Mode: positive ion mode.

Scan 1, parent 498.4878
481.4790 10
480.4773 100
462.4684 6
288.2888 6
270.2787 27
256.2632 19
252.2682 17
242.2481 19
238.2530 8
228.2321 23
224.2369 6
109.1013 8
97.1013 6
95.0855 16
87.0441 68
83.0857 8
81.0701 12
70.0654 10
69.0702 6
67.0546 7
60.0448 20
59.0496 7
Likely formula C31H63NO3 ([M+H]+, ion C31H64NO3+). Class: Sphingolipids. tR 6.8 min.
Peak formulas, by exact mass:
  59.0496 C3H7O+
  60.0448 C2H6NO+
  67.0546 C5H7+
  69.0702 C5H9+
  70.0654 C4H8N+
  81.0701 C6H9+
  83.0857 C6H11+
  87.0441 C4H7O2+
  95.0855 C7H11+
  97.1013 C7H13+
  109.1013 C8H13+
  224.2369 C15H30N+
  228.2321 C14H30NO+
  238.2530 C16H32N+
  242.2481 C15H32NO+
  252.2682 C17H34N+
  256.2632 C16H34NO+
  270.2787 C17H36NO+
  288.2888 C17H38NO2+
  462.4684 C31H60NO+ (2 H2O lost)
  480.4773 C31H62NO2+ (H2O lost)

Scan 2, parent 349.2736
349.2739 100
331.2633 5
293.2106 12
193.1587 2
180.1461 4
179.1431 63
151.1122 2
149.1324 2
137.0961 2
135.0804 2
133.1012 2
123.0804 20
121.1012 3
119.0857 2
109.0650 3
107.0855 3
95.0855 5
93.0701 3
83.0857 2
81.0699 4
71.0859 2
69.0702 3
Likely formula C22H36O3 ([M+H]+, ion C22H37O3+). tR 6.9 min.
Peak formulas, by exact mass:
  69.0702 C5H9+
  81.0699 C6H9+
  93.0701 C7H9+
  95.0855 C7H11+
  107.0855 C8H11+
  109.0650 C7H9O+
  123.0804 C8H11O+
  179.1431 C12H19O+
  293.2106 C18H29O3+ (C4H8 lost)
  331.2633 C22H35O2+ (H2O lost)
  349.2739 precursor
Chance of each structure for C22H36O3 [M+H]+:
  12,15-Epoxy-13,14-dimethyleicosa-10,12,14-trienoic acid, CCCCCc1oc(C=CCCCCCCCCC(=O)O)c(C)c1C (0.38)
  not listed (0.62)

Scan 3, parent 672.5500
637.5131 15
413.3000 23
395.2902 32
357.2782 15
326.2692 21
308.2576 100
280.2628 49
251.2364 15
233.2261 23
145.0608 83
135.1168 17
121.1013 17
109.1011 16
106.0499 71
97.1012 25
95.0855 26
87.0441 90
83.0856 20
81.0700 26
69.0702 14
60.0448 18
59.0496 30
Likely formula C37H70N2O7 ([M+NH4]+, ion C37H74N3O7+). tR 6.9 min.
Peak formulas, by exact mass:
  59.0496 C3H7O+
  60.0448 C2H6NO+
  69.0702 C5H9+
  81.0700 C6H9+
  83.0856 C6H11+
  87.0441 C4H7O2+
  95.0855 C7H11+
  97.1012 C7H13+
  106.0499 C3H8NO3+
  109.1011 C8H13+
  145.0608 C5H9N2O3+
  233.2261 C17H29+
  251.2364 C17H31O+
  280.2628 C18H34NO+
  308.2576 C19H34NO2+
  326.2692 C19H36NO3+
  357.2782 C24H37O2+
  413.3000 C22H41N2O5+
  637.5131 C37H69N2O6+ (H2O + NH3 lost)
Chance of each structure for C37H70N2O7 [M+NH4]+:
  CC(C)CCCCCCCCCCCC(=O)OC(CCCCCCCCCCCC(C)C)CC(=O)NCC(=O)NC(CO)C(=O)O (0.28)
  not listed (0.72)

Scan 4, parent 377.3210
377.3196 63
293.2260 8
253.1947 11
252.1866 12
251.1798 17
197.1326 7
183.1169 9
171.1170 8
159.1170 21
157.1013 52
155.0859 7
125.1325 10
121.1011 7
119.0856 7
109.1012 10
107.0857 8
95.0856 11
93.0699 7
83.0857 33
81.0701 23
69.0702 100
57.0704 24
Ion formula C28H41+; adduct and structure open. tR 6.9 min.
Peak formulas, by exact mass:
  57.0704 C4H9+
  69.0702 C5H9+
  81.0701 C6H9+
  83.0857 C6H11+
  93.0699 C7H9+
  95.0856 C7H11+
  107.0857 C8H11+
  109.1012 C8H13+
  119.0856 C9H11+
  125.1325 C9H17+
  155.0859 C12H11+
  157.1013 C12H13+
  159.1170 C12H15+
  171.1170 C13H15+
  183.1169 C14H15+
  197.1326 C15H17+
  251.1798 C19H23+
  252.1866 C19H24+•
  253.1947 C19H25+
  293.2260 C22H29+ (C6H12 lost)
  377.3196 precursor

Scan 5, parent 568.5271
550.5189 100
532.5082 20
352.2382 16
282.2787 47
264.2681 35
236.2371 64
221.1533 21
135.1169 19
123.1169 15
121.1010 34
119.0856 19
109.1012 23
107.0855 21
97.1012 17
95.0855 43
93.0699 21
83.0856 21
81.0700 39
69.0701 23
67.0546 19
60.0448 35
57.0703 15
C35H70NO4+ fits the precursor and fragments; [M+H]+ of C35H69NO4. Structure not assigned. tR 6.9 min.
Peak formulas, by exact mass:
  57.0703 C4H9+
  60.0448 C2H6NO+
  67.0546 C5H7+
  69.0701 C5H9+
  81.0700 C6H9+
  83.0856 C6H11+
  93.0699 C7H9+
  95.0855 C7H11+
  97.1012 C7H13+
  107.0855 C8H11+
  109.1012 C8H13+
  119.0856 C9H11+
  123.1169 C9H15+
  221.1533 C14H21O2+
  236.2371 C16H30N+
  264.2681 C18H34N+
  282.2787 C18H36NO+
  532.5082 C35H66NO2+ (2 H2O lost)
  550.5189 C35H68NO3+ (H2O lost)

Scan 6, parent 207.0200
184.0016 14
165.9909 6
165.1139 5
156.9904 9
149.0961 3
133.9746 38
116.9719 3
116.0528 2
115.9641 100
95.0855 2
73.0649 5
Unassigned. tR 6.9 min.

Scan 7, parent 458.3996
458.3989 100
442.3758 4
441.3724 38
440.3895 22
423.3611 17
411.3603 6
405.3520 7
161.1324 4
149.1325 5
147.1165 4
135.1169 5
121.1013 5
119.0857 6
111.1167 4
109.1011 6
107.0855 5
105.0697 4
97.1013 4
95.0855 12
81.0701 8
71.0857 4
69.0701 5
Ion formula C30H52NO2+; adduct and structure open. tR 7.1 min.
Peak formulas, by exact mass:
  69.0701 C5H9+
  71.0857 C5H11+
  81.0701 C6H9+
  95.0855 C7H11+
  97.1013 C7H13+
  105.0697 C8H9+
  107.0855 C8H11+
  109.1011 C8H13+
  111.1167 C8H15+
  119.0857 C9H11+
  147.1165 C11H15+
  149.1325 C11H17+
  161.1324 C12H17+
  405.3520 C30H45+ (2 H2O + NH3 lost)
  411.3603 C29H47O+ (CH5NO lost)
  423.3611 C30H47O+ (H2O + NH3 lost)
  440.3895 C30H50NO+ (H2O lost)
  441.3724 C30H49O2+ (NH3 lost)
  458.3989 precursor

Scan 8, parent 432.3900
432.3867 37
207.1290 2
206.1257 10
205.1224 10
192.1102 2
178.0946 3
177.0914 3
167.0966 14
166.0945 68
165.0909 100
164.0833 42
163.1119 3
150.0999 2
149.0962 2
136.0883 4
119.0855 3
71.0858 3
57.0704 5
Not annotated. tR 7.1 min.

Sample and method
Species: Homo sapiens
MS platform: Q Exactive
Study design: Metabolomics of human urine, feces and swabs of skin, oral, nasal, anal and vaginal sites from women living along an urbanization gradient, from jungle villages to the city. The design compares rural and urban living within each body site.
Extract: ethanol-water (9:1)
Method: C18 positive ESI, Q Exactive
Material: feces
Clinical group: healthy
Title: Amerindians UrbanizationGradient
Keywords: feces, urine, skin, urban
